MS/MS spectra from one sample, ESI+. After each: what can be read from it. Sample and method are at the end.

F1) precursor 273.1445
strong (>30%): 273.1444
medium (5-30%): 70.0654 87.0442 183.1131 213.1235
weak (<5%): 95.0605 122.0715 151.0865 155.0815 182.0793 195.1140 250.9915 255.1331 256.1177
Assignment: Peaks explained: 256.1177 C12H18NO5+, 255.1331 C12H19N2O4+, 213.1235 C10H17N2O3+, 183.1131 C9H15N2O2+, 87.0442 C4H7O2+, 70.0654 C4H8N+. Likely formula C12H20N2O5 ([M+H]+, ion C12H21N2O5+). Class: Carboxylic acids and derivatives. Estimated probability 0.82. Observed at 0.3 min.
Candidates for C12H20N2O5 [M+H]+, with the chance of each: 24% CCNC1=C(OC)C(=NCC(=O)O)CC(O)(CO)C1; 14% COC1=C(NCCCC(=O)O)CC(O)(CO)CC1=N (in silico); 62% not listed

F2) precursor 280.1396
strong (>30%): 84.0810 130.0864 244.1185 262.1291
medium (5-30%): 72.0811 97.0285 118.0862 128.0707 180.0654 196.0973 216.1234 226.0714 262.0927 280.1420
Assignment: Main product ions: 262.1291 C11H20NO6+, 244.1185 C11H18NO5+, 130.0864 C6H12NO2+, 84.0810 C5H10N+. Likely formula C11H21NO7 ([M+H]+, ion C11H22NO7+). Class: Carboxylic acids and derivatives. Estimated probability 0.98. Observed at 0.3 min.
Candidates for C11H21NO7 [M+H]+, with the chance of each: 14% CC(C)C(NCC(=O)C(O)C(O)C(O)CO)C(=O)O; 11% N-(1-Deoxy-1-fructosyl)valine, CC(C)C(NCC1(O)OC(CO)C(O)C1O)C(=O)O; 9% N-(1-deoxy-fructopyranos-1-yl)-valine betaine, CC(C)C(NCC1(O)OCC(O)C(O)C1O)C(=O)O; 66% not listed

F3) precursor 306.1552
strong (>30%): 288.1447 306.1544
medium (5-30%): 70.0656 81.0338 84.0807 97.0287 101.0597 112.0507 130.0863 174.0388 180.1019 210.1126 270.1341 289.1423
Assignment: Fragment formulas: 288.1447 C13H22NO6+, 270.1341 C13H20NO5+, 84.0807 C5H10N+. The ion is C13H24NO7+. Estimated probability 0.98. Observed at 0.4 min.

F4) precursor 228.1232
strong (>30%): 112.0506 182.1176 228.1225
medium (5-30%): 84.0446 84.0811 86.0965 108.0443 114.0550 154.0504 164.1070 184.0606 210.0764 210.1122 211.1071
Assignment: Main product ions: 182.1176 C10H16NO2+, 108.0443 C6H6NO+. The ion is C11H18NO4+. Estimated probability 1.00. Observed at 0.4 min.
Candidates for C11H17NO4 [M+H]+, with the chance of each: 12% CCC(C)C(NC(=O)C=CC(C)=O)C(=O)O (in silico); 88% not listed

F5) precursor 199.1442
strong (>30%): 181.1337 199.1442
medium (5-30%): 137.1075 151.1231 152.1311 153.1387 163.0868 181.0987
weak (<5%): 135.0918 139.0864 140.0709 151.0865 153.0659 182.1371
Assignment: Fragments: 181.1337 C10H17N2O+, 153.1387 C9H17N2+, 151.1231 C9H15N2+, 137.1075 C8H13N2+. The ion is C10H19N2O2+. Estimated probability 0.98. Observed at 0.5 min.

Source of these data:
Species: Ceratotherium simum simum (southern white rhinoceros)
Instrument: Q Exactive
Sample: material: feces; health: healthy; setting: zoo; method: C18 reverse phase, positive ESI, Q Exactive; latitude and longitude as deposited: 32.88 N, 117.23 W; sex: female; extract: methanol-water (1:1)
Study: SD Zoo - Rhino fecal samples 2019
Repository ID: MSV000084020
